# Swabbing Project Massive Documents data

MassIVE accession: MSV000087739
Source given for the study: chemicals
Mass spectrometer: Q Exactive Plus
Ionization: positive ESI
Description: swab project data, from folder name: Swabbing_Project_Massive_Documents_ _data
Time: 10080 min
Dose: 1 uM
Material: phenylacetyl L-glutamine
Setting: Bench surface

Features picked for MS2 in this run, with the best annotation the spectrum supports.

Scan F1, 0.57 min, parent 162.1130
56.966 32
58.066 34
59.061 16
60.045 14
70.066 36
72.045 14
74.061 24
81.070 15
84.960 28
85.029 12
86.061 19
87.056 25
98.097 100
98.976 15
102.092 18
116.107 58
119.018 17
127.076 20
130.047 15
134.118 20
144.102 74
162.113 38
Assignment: Ion formula C7H16NO3+; adduct and structure open. Likely class: Carboxylic acids and derivatives.
Peak formulas, by exact mass: 162.113: precursor; 144.102: C7H14NO2+ loss of H2O; 134.118: C6H16NO2+ loss of CO; 127.076: C7H11O2+ loss of H2O + NH3; 116.107: C6H14NO+ loss of CH2O2; 102.092: C5H12NO+ loss of C2H4O2; 98.097: C6H12N+ loss of CH2O2 + H2O; 86.061: C4H8NO+ loss of C3H8O2; 85.029: C4H5O2+ loss of C3H11NO; 81.070: C6H9+ loss of CH7NO3; 74.061: C3H8NO+ loss of C4H8O2; 72.045: C3H6NO+ loss of C4H10O2; 70.066: C4H8N+ loss of C3H8O3; 60.045: C2H6NO+ loss of C5H10O2; 58.066: C3H8N+ loss of C4H8O3

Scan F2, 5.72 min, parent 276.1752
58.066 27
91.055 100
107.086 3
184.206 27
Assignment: Ion formula C20H22N+; adduct and structure open.
Peak formulas, by exact mass: 91.055: C7H7+ loss of C13H15N; 58.066: C3H8N+

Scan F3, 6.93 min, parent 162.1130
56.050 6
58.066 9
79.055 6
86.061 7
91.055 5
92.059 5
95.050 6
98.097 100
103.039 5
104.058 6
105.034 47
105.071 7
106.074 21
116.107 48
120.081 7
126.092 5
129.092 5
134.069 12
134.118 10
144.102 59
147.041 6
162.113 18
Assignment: Ion formula C7H16NO3+; adduct and structure open.
Peak formulas, by exact mass: 162.113: precursor; 144.102: C7H14NO2+ loss of H2O; 134.118: C6H16NO2+ loss of CO; 126.092: C7H12NO+ loss of 2 H2O; 116.107: C6H14NO+ loss of CH2O2; 103.039: C4H7O3+ loss of C3H9N; 98.097: C6H12N+ loss of CH2O2 + H2O; 95.050: C6H7O+ loss of CH9NO2; 91.055: C7H7+ loss of H9NO3; 86.061: C4H8NO+ loss of C3H8O2; 79.055: C6H7+ loss of CH9NO3; 58.066: C3H8N+ loss of C4H8O3; 56.050: C3H6N+ loss of C4H10O3

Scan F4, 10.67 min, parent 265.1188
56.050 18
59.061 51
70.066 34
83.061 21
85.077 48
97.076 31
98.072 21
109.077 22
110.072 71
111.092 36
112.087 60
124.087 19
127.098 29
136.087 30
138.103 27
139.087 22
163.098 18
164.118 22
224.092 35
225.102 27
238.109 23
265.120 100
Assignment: Formula C13H16N2O4 ([M+H]+), rings plus double bonds: 7. No structure assigned.
Peak formulas, by exact mass: 265.120: precursor; 238.109: C12H16NO4+ loss of HCN; 224.092: C11H14NO4+ loss of C2H3N; 163.098: C10H13NO+•; 139.087: C7H11N2O+ loss of C6H6O3; 111.092: C6H11N2+ loss of C7H6O4; 109.077: C6H9N2+ loss of C7H8O4; 97.076: C5H9N2+ loss of C8H8O4; 85.077: C4H9N2+ loss of C9H8O4; 83.061: C4H7N2+ loss of C9H10O4; 70.066: C4H8N+ loss of C9H9NO4; 59.061: C2H7N2+; 56.050: C3H6N+
